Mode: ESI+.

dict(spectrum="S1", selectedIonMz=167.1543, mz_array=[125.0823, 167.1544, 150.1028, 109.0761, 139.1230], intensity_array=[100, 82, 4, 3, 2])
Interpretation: No annotation. tR 11.7 min.

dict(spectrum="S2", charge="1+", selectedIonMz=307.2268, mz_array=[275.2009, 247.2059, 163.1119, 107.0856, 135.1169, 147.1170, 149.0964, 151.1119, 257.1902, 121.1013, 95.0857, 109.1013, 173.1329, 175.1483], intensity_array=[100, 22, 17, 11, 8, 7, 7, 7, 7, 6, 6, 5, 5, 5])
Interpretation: Ion C19H31O3+, likely [M+H]+ of C19H30O3; structure open. Confidence 0.92. tR 10.7 min.

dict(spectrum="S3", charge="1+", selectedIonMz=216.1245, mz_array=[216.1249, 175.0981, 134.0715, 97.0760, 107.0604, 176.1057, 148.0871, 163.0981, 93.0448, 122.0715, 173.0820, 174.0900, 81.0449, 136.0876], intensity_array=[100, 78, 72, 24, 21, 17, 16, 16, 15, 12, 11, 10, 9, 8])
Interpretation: The ion is C11H14N5+. Confidence 1.00. tR 13.0 min.

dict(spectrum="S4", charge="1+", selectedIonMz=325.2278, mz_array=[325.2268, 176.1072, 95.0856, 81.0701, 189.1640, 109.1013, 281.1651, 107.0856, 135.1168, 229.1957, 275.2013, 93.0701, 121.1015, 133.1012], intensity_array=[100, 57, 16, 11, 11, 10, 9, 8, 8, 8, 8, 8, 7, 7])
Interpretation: The ion is C21H29N2O+. Class: Benzene and substituted derivatives. Confidence 1.00. tR 10.5 min.

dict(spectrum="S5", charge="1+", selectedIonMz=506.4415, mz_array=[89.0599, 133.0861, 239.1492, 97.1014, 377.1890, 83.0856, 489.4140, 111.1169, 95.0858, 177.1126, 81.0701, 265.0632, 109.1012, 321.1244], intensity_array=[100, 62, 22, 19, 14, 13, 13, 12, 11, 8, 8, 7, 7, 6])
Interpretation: Ion C28H60NO6+, likely [M+NH4]+ of C28H56O6; structure open. Class: Organooxygen compounds. Confidence 0.97. tR 12.1 min.
Structure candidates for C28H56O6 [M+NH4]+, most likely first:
CCCCCCCCC=CCCCCCCCCOCCOCCOCCOCCOCCO: 49%
none of these: 51%

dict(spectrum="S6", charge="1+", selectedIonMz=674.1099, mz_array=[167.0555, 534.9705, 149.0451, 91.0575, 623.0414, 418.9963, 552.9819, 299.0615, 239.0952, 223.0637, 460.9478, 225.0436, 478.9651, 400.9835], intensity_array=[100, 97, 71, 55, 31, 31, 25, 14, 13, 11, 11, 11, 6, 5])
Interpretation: Unknown. tR 11.6 min.

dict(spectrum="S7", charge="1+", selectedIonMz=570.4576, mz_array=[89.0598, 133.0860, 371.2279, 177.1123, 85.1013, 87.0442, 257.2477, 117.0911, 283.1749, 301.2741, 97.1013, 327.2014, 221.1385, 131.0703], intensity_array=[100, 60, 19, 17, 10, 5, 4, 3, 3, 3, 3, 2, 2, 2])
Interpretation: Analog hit: Polidocanol | CCCCCCCCCCCCOCCOCCOCCOCCOCCOCCOCCOCCOCCO | [M+NH4]+ | delta -30.0106 | -CH2O. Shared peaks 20, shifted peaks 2. Formula C29H60O9, [M+NH4]+. The link is tentative. tR 11.1 min.

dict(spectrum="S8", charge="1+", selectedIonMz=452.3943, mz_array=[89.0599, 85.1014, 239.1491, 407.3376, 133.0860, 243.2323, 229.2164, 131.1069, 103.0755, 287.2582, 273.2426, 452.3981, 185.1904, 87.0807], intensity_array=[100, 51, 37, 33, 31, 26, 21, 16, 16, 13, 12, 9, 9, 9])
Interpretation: Ion C24H54NO6+, likely [M+NH4]+ of C24H50O6; structure open. Confidence 0.91. tR 10.9 min.

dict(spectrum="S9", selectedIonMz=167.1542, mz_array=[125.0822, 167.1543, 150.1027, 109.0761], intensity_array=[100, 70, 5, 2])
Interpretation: Unassigned. tR 11.8 min.

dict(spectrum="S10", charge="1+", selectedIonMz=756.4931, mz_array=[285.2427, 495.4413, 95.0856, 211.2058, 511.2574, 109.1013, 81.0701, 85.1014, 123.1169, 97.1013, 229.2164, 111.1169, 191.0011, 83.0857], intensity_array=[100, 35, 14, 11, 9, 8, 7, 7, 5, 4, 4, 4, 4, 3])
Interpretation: Level 3: SQDG 14:0_14:0 | C37H70O12S | [M+NH4]+. Branching and the place of the chain on the backbone are not determined. tR 13.1 min.

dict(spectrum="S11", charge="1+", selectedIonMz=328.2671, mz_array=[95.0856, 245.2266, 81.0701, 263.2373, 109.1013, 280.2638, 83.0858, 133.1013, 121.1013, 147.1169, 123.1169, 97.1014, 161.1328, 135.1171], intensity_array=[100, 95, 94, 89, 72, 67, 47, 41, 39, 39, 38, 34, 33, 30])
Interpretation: C19H38NOS+ fits the precursor and fragments; [M+H]+ of C19H37NOS. Structure not assigned. tR 10.6 min.

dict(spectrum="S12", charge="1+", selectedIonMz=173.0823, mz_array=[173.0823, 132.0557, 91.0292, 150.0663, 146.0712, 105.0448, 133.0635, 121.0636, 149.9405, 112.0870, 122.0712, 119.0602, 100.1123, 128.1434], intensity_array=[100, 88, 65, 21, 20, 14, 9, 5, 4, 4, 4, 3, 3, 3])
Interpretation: The ion is C9H9N4+. Confidence 0.93. tR 13.0 min.

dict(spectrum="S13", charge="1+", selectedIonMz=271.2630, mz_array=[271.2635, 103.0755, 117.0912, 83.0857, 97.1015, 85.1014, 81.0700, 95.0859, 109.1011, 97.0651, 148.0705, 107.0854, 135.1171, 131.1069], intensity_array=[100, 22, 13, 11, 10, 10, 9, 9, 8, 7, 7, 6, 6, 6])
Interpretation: Ion C17H35O2+, likely [M+H]+ of C17H34O2; structure open. Confidence 0.96. tR 12.3 min.

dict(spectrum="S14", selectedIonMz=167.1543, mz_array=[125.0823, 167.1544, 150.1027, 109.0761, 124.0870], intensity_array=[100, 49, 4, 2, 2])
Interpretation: No confident match or formula. tR 11.9 min.

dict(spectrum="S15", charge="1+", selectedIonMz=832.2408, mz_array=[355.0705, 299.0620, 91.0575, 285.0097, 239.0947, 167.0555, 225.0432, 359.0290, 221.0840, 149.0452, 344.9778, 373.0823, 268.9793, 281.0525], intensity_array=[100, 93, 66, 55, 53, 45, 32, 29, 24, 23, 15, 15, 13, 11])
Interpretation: Unknown. tR 12.2 min.

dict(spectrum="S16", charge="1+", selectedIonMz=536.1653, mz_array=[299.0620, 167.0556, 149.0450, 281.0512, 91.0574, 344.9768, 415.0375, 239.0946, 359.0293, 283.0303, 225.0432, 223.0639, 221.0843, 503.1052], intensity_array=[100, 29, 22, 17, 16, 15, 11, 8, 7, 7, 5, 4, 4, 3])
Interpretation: No annotation. tR 12.5 min.

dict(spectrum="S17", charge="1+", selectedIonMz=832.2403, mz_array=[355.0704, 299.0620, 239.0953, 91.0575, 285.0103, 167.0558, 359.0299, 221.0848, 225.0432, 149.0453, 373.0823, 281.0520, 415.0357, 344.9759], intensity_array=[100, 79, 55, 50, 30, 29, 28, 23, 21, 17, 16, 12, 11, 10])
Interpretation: Not annotated. tR 12.5 min.

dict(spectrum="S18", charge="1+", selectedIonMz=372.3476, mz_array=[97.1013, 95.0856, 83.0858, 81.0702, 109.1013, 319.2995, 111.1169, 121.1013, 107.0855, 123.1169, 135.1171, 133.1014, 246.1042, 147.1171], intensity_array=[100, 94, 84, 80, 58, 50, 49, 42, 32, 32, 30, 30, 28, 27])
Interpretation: The ion is C22H46NO3+. Confidence 1.00. tR 10.6 min.

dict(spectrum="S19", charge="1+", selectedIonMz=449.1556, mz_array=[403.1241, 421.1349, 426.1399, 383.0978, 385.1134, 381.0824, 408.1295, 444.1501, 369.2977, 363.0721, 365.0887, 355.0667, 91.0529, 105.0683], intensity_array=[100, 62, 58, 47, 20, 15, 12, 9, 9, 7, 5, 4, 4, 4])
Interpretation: No confident match or formula. tR 13.1 min.

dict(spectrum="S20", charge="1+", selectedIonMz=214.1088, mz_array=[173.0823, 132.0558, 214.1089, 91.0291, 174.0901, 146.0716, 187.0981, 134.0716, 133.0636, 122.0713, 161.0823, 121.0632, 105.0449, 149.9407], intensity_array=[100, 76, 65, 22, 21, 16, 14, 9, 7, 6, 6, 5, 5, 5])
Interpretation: The ion is C11H12N5+. Confidence 1.00. tR 12.9 min.

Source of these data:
Source given for the study: environmental samples
Mass spectrometer: Q Exactive
Study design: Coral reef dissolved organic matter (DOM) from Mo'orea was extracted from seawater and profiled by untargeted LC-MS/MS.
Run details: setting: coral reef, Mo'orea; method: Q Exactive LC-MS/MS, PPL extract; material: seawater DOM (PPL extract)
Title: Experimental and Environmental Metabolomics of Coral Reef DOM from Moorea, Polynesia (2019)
